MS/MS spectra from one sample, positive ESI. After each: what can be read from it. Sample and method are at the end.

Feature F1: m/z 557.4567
- VS, >50%: 557.4572 [C36H61O4+ precursor]
- S, 20-50%: 81.0700 [C6H9+] 95.0855 [C7H11+]
- M, 5-20%: 109.1012 [C8H13+] 119.0856 [C9H11+] 93.0699 [C7H9+] 123.1168 [C9H15+] 521.4363 121.1012 [C9H13+] 279.2318 [C18H31O2+]
ID: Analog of DG 36:6; mass difference -56.0262, -C3H4O. Ion C36H61O4+, neutral C36H60O4. Treat the relationship as a lead only. RT = 362 s

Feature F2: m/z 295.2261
- VS, >50%: 277.2159 [C18H29O2+ (loss of H2O)] 295.2262 [C18H31O3+ precursor]
- S, 20-50%: 111.0805 [C7H11O+] 81.0701 [C6H9+] 165.1276 [C11H17O+] 151.1118 [C10H15O+] 95.0856 [C7H11+] 93.0700 [C7H9+] 133.1012 [C10H13+] 107.0856 [C8H11+]
ID: Composition C18H31O3+; not identified further. RT = 362 s

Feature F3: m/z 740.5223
- VS, >50%: 599.5039 [C39H67O4+]
- S, 20-50%: 81.0701 [C6H9+] 95.0856 [C7H11+]
- M, 5-20%: 109.1012 [C8H13+] 93.0700 [C7H9+] 123.1169 [C9H15+] 107.0856 [C8H11+] 121.1012 [C9H13+] 79.0544 [C6H7+] 263.2369 [C18H31O+]
ID: PE 36:4, C41H74NO8P, [M+H]+; phosphatidylethanolamine by its class-specific fragments. Only the total of carbons and double bonds is known. RT = 464 s

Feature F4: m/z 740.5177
- VS, >50%: 599.5037 [C39H67O4+]
- S, 20-50%: 95.0856 [C7H11+] 81.0700 [C6H9+]
- M, 5-20%: 109.1013 [C8H13+] 221.0443 [C11H9O5+] 93.0699 [C7H9+] 239.0542 263.2383 [C18H31O+]
- W, <5%: 83.0855 [C6H11+] 107.0855 [C8H11+]
ID: Composition C41H75NO8P+; not identified further. Likely class: Glycerophospholipids. RT = 424 s

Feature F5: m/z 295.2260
- VS, >50%: 277.2159 [C18H29O2+ (loss of H2O)] 111.0805 [C7H11O+]
- S, 20-50%: 295.2261 [C18H31O3+ precursor] 81.0700 [C6H9+] 95.0856 [C7H11+] 133.1013 [C10H13+] 93.0700 [C7H9+] 151.1118 [C10H15O+] 165.1276 [C11H17O+] 83.0857 [C6H11+]
ID: Composition C18H31O3+; not identified further. RT = 375 s

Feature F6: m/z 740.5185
- VS, >50%: 599.5034 [C39H67O4+]
- S, 20-50%: 81.0701 [C6H9+] 95.0856 [C7H11+]
- M, 5-20%: 109.1012 [C8H13+] 93.0697 [C7H9+] 107.0855 [C8H11+] 123.1169 [C9H15+] 121.1011 [C9H13+] 306.2776 [C20H36NO+]
- W, <5%: 604.5284 [C38H70NO4+]
ID: Level 3: PE 36:4 | C41H74NO8P | [M+H]+. Sum composition; the individual chains are not resolved. RT = 440 s

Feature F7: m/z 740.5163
- VS, >50%: 599.5040 [C39H67O4+]
- S, 20-50%: 81.0701 [C6H9+] 95.0857 [C7H11+]
- M, 5-20%: 239.0556 149.0595 [C9H9O2+] 109.1014 [C8H13+] 93.0699 [C7H9+] 107.0857 [C8H11+] 123.1169 [C9H15+] 91.0544 [C7H7+]
ID: Composition C41H75NO8P+; not identified further. Likely class: Glycerophospholipids. RT = 444 s

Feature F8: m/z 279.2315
- VS, >50%: 95.0855 [C7H11+] 81.0700 [C6H9+]
- S, 20-50%: 109.1012 [C8H13+] 279.2319 [C18H31O2+ precursor]
- M, 5-20%: 123.1168 [C9H15+] 137.1326 [C10H17+] 173.1325 149.0233 135.1171 [C10H15+] 107.0854 [C8H11+]
ID: [M+H]+ of FA 18:3, C18H30O2; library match, given at the level the spectrum supports. The chain is known only by its carbons and double bonds. Compound class: fatty acid. RT = 411 s

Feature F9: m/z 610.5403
- VS, >50%: 282.2787 [C18H36NO+] 310.3094 [C20H40NO+] 299.2573 [C18H35O3+] 263.2377 [C18H31O+]
- S, 20-50%: 245.2252 [C18H29+] 309.3249 565.5663 281.2934 95.0856 [C7H11+] 81.0701 [C6H9+]
ID: Composition C37H72NO5+; not identified further. RT = 421 s

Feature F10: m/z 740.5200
- VS, >50%: 599.5035 [C39H67O4+]
- S, 20-50%: 81.0701 [C6H9+] 95.0857 [C7H11+]
- M, 5-20%: 93.0699 [C7H9+] 221.0445 [C11H9O5+] 109.1012 [C8H13+] 123.1165 [C9H15+] 107.0856 [C8H11+]
- W, <5%: 91.0544 303.2155
ID: Lipid: PE 36:4 (C41H74NO8P, [M+H]+). RT = 434 s

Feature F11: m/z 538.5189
- VS, >50%: 520.5081 [C34H66NO2+ (loss of H2O)]
- S, 20-50%: 282.2780 [C18H36NO+] 256.2632 [C16H34NO+]
- M, 5-20%: 121.1010 [C9H13+] 264.2670 [C18H34N+] 95.0853 [C7H11+] 93.0696 [C7H9+] 535.9584 538.5242 [C34H68NO3+ precursor] 97.1009 [C7H13+]
ID: Lipid Cer 34:1;O2 (C34H67NO3, [M+H]+); chains and positions are not fixed. RT = 441 s

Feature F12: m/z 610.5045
- VS, >50%: 173.1175 [C9H17O3+] 195.1381 [C12H19O2+]
- S, 20-50%: 109.1014 [C8H13+] 155.1069 [C9H15O2+] 277.2174 [C18H29O2+] 213.1478 [C12H21O3+] 149.1328 [C11H17+] 95.0857 [C7H11+] 81.0702 [C6H9+]
- M, 5-20%: 295.2269 [C18H31O3+]
ID: Ion C36H68NO6+, likely [M+NH4]+ of C36H64O6; structure open. Likely class: Fatty Acyls. RT = 364 s

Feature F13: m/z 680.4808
- VS, >50%: 495.2660 [C30H40O4P+] 607.3917 [C38H56O4P+ (loss of C4H11N)] 439.2036 [C26H32O4P+] 551.3287 [C34H48O4P+]
- S, 20-50%: 663.4545 [C42H64O4P+ (loss of NH3)] 383.1410 [C22H24O4P+]
- M, 5-20%: 327.0775 [C18H16O4P+]
ID: Tris(2,4-di-tert-butylphenyl)phosphate, CC(C)(C)c1ccc(OP(=O)(Oc2ccc(C(C)(C)C)cc2C(C)(C)C)Oc2ccc(C(C)(C)C)cc2C(C)(C)C)c(C(C)(C)C)c1 or a close isomer (C42H63O4P, [M+NH4]+). Likely class: Organic phosphoric acids and derivatives. RT = 455 s.
Candidates for C42H63O4P [M+NH4]+, with the chance of each: Tris(2,4-di-tert-butylphenyl)phosphate, CC(C)(C)c1ccc(OP(=O)(Oc2ccc(C(C)(C)C)cc2C(C)(C)C)Oc2ccc(C(C)(C)C)cc2C(C)(C)C)c(C(C)(C)C)c1: 42%; something else: 58%

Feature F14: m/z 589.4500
- VS, >50%: 589.4435 [C36H61O6+ precursor]
- S, 20-50%: 277.2155 [C18H29O2+] 295.2254 [C18H31O3+] 177.0544 [C10H9O3+]
- M, 5-20%: 93.0699 [C7H9+] 81.0700 [C6H9+]
- W, <5%: 95.0856 [C7H11+] 571.4378 [C36H59O5+ (loss of H2O)] 121.1011 [C9H13+] 151.1114 [C10H15O+]
ID: Composition C36H61O6+; not identified further. RT = 353 s

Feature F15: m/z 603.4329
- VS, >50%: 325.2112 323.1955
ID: Unknown. RT = 412 s

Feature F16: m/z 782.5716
- VS, >50%: 184.0734
- M, 5-20%: 86.0966 [C5H12N+] 146.9820 [C2H5NaO4P+]
- W, <5%: 782.5726 [C42H82NNaO8P+ precursor] 124.9995 523.8088 581.7087 434.7238
ID: Composition C42H82NNaO8P+; not identified further. Likely class: Glycerophospholipids. RT = 450 s

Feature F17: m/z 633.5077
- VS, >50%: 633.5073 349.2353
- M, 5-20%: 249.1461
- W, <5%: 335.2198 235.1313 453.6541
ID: Unassigned. RT = 410 s

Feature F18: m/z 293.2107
- VS, >50%: 151.1118 [C10H15O+]
- S, 20-50%: 293.2097 [C18H29O3+ precursor] 95.0492 [C6H7O+]
- M, 5-20%: 223.1330 [C13H19O3+ (loss of C5H10)] 95.0854 [C7H11+] 81.0698 [C6H9+] 275.1999 [C18H27O2+ (loss of H2O)] 177.1274 [C12H17O+] 163.1114 [C11H15O+] 109.1010 [C8H13+]
ID: Composition C18H29O3+; not identified further. RT = 420 s

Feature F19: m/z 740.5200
- VS, >50%: 599.5031 [C39H67O4+]
- S, 20-50%: 95.0856 [C7H11+] 81.0702 [C6H9+]
- M, 5-20%: 109.1013 [C8H13+] 93.0700 [C7H9+] 123.1163 [C9H15+] 306.2784 [C20H36NO+] 135.1164 [C10H15+]
- W, <5%: 147.1170 [C11H15+] 221.0443 [C11H9O5+]
ID: Level 3: PE 36:4 | C41H74NO8P | [M+H]+. Only the total of carbons and double bonds is known. RT = 433 s

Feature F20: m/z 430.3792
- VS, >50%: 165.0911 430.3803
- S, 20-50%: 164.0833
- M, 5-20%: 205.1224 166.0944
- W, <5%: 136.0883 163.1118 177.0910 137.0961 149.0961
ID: No confident match or formula. RT = 420 s

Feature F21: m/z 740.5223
- VS, >50%: 599.5038 [C39H67O4+]
- S, 20-50%: 81.0700 [C6H9+] 95.0856 [C7H11+]
- M, 5-20%: 109.1013 [C8H13+] 93.0699 [C7H9+] 133.1011 [C10H13+] 263.2366 [C18H31O+] 121.1009 [C9H13+]
- W, <5%: 107.0855 79.0544
ID: Fragments are those of a phosphatidylethanolamine. Mass fits PE 36:4, C41H74NO8P, as [M+H]+. Sum composition; the individual chains are not resolved. RT = 458 s

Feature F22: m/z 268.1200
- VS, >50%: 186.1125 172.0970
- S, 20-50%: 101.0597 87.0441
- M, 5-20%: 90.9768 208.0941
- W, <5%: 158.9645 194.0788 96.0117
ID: No annotation. RT = 413 s

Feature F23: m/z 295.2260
- VS, >50%: 277.2163 [C18H29O2+ (loss of H2O)] 295.2271 [C18H31O3+ precursor]
- S, 20-50%: 111.0805 [C7H11O+] 95.0856 [C7H11+] 93.0700 [C7H9+] 165.1278 [C11H17O+] 81.0702 [C6H9+] 151.1120 [C10H15O+] 109.1012 [C8H13+] 135.1169 [C10H15+]
ID: Composition C18H31O3+; not identified further. RT = 356 s

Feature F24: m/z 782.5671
- VS, >50%: 184.0734
- S, 20-50%: 146.9818 [C2H5NaO4P+] 86.0965 [C5H12N+] 599.5008
- M, 5-20%: 782.5677 [C42H82NNaO8P+ precursor] 723.4932 [C39H73NaO8P+ (loss of C3H9N)] 577.5181
- W, <5%: 124.9999 95.0856 109.1014
ID: Composition C42H82NNaO8P+; not identified further. Likely class: Glycerophospholipids. RT = 358 s

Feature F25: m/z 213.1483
- VS, >50%: 81.0700 [C6H9+] 149.1327 [C11H17+ (loss of CH2O2 + H2O)] 93.0701 [C7H9+] 107.0858 [C8H11+]
- S, 20-50%: 79.0544 [C6H7+] 95.0857 [C7H11+] 159.1170 [C12H15+ (loss of 3 H2O)] 83.0857 [C6H11+] 135.1170 [C10H15+ (loss of C2H6O3)] 91.0543 [C7H7+]
ID: Composition C12H21O3+; not identified further. RT = 362 s

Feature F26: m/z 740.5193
- VS, >50%: 599.5040 [C39H67O4+]
- S, 20-50%: 95.0854 [C7H11+] 81.0701 [C6H9+]
- M, 5-20%: 109.1012 [C8H13+] 325.2105 326.2144 107.0848 [C8H11+] 323.1939
- W, <5%: 239.0543 123.1168 [C9H15+]
ID: Lipid: PE 36:4 (C41H74NO8P, [M+H]+). Sum composition; the individual chains are not resolved. RT = 414 s

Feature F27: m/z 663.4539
- VS, >50%: 495.2661 [C30H40O4P+] 551.3285 [C34H48O4P+] 439.2035 [C26H32O4P+]
- S, 20-50%: 607.3918 [C38H56O4P+ (loss of C4H8)] 383.1411 [C22H24O4P+] 327.0779
- M, 5-20%: 663.4538 [C42H64O4P+ precursor]
ID: Neutral formula C42H63O4P ([M+H]+); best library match Tris(2,4-di-tert-butylphenyl)phosphate, SMILES CC(C)(C)c1ccc(OP(=O)(Oc2ccc(C(C)(C)C)cc2C(C)(C)C)Oc2ccc(C(C)(C)C)cc2C(C)(C)C)c(C(C)(C)C)c1. (Organic acids and derivatives / Organic phosphoric acids and derivatives). RT = 461 s

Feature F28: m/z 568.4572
- VS, >50%: 368.3525 [C23H46NO2+] 568.4584 [C33H62NO6+ precursor] 311.2939 [C20H39O2+]
- S, 20-50%: 123.1168 [C9H15+] 102.0914 [C5H12NO+]
- M, 5-20%: 81.0700 [C6H9+] 84.0809 [C5H10N+]
- W, <5%: 394.3700 86.0966
ID: Ion C33H62NO6+, likely [M+H]+ of C33H61NO6; structure open. Likely class: Fatty Acyls. RT = 350 s.
Candidates for C33H61NO6 [M+H]+, with the chance of each: CCCCCCCCCCCCCCCCCC(=O)OCCN1C(C)(C)CC(OC(=O)CCC(=O)O)CC1(C)C (in silico): 22%; something else: 78%

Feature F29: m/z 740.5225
- VS, >50%: 599.5038 [C39H67O4+]
- S, 20-50%: 81.0700 [C6H9+]
- M, 5-20%: 95.0855 [C7H11+] 109.1011 [C8H13+] 79.0545 [C6H7+]
- W, <5%: 133.1013 [C10H13+] 93.0699 [C7H9+] 137.1320 123.1167 337.2731
ID: Fragments are those of a phosphatidylethanolamine. Mass fits PE 36:4, C41H74NO8P, as [M+H]+. Only the total of carbons and double bonds is known. RT = 453 s

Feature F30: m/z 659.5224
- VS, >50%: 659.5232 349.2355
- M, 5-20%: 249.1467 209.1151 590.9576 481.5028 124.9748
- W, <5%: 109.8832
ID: No annotation. RT = 435 s

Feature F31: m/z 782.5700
- VS, >50%: 184.0735
- M, 5-20%: 86.0966 [C5H12N+] 146.9818 [C2H5NaO4P+] 782.5687 [C42H82NNaO8P+ precursor] 124.9999 599.5014
- W, <5%: 723.4888
ID: Composition C42H82NNaO8P+; not identified further. Likely class: Glycerophospholipids. RT = 460 s

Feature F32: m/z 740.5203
- VS, >50%: 599.5037 [C39H67O4+]
- S, 20-50%: 81.0701 [C6H9+] 95.0856 [C7H11+]
- M, 5-20%: 109.1013 [C8H13+] 93.0699 [C7H9+] 79.0546 [C6H7+] 123.1171 [C9H15+] 121.1013 [C9H13+] 91.0545 [C7H7+] 133.1014 [C10H13+]
ID: PE 36:4, C41H74NO8P, [M+H]+; phosphatidylethanolamine by its class-specific fragments. Sum composition; the individual chains are not resolved. RT = 459 s

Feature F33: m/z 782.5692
- VS, >50%: 184.0734
- M, 5-20%: 86.0965 [C5H12N+] 146.9817 [C2H5NaO4P+] 124.9993
- W, <5%: 782.5694 [C42H82NNaO8P+ precursor] 599.5007 723.4907 611.0010
ID: Composition C42H82NNaO8P+; not identified further. Likely class: Glycerophospholipids. RT = 444 s

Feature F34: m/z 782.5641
- VS, >50%: 184.0735
- M, 5-20%: 146.9819 [C2H5NaO4P+] 86.0965 [C5H12N+] 782.5731 [C42H82NNaO8P+ precursor] 599.5005 723.4881 125.0000
- W, <5%: 158.9637 90.9764
ID: Composition C42H82NNaO8P+; not identified further. Likely class: Glycerophospholipids. RT = 435 s

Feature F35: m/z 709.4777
- VS, >50%: 597.4852 134.9818 [CH5NaO4P+]
- S, 20-50%: 709.4810 [C38H71NaO8P+ precursor] 575.5037
- M, 5-20%: 81.0702 [C6H9+] 95.0857 [C7H11+] 189.9207
- W, <5%: 181.8280 224.1608 84.0297
ID: Ion C38H71NaO8P+, likely [M+Na]+ of C38H71O8P; structure open. Likely class: Glycerophospholipids. RT = 435 s.
Candidates for C38H71O8P [M+Na]+, with the chance of each: CCCCCC=CCC=CCCCCCCCC(=O)OC(COC(=O)CCCCCCCCCCCCCCC)COP(=O)(O)OC: 30%; CCCCCC=CCC=CCCCCCCCC(=O)OCC(COP(=O)(O)OC)OC(=O)CCCCCCCCCCCCCCC (in silico): 5%; CCCCCCC=CCC=CCCCCCCCC(=O)OC(COC(=O)CCCCCCCCCCCCCC)COP(=O)(O)OC: 4%; CCCCCC=CCC=CCCCCCCCCCC(=O)OC(COC(=O)CCCCCCCCCCCCC)COP(=O)(O)OC: 3%; something else: 58%

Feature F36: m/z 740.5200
- VS, >50%: 599.5039 [C39H67O4+]
- S, 20-50%: 81.0699 [C6H9+] 95.0856 [C7H11+]
- M, 5-20%: 109.1015 [C8H13+] 107.0857 [C8H11+]
- W, <5%: 263.2367 [C18H31O+] 121.1007 [C9H13+] 133.1010 239.0554 93.0697
ID: PE 36:4, C41H74NO8P, [M+H]+; phosphatidylethanolamine by its class-specific fragments. Sum composition; the individual chains are not resolved. RT = 449 s

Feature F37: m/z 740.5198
- VS, >50%: 599.5040 [C39H67O4+]
- S, 20-50%: 81.0700 [C6H9+] 95.0856 [C7H11+]
- M, 5-20%: 109.1011 [C8H13+] 93.0698 [C7H9+] 123.1167 [C9H15+]
- W, <5%: 306.2794 [C20H36NO+] 107.0855 [C8H11+] 121.1005 [C9H13+] 263.2358 [C18H31O+]
ID: PE 36:4, C41H74NO8P, [M+H]+; phosphatidylethanolamine by its class-specific fragments. Only the total of carbons and double bonds is known. RT = 455 s

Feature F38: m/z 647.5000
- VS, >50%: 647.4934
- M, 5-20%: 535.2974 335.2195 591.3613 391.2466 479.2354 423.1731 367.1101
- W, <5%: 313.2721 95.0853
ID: Unknown. RT = 379 s

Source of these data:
Species: Zea mays, Bacillus subtilis
MS platform: Q-Exactive
Study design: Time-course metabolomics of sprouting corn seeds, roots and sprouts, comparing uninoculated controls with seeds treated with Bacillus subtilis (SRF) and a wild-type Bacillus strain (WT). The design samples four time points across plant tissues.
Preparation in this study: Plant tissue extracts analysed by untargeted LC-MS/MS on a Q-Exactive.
Time: time point T3
Material: seed
Project: Corn Time Laps II
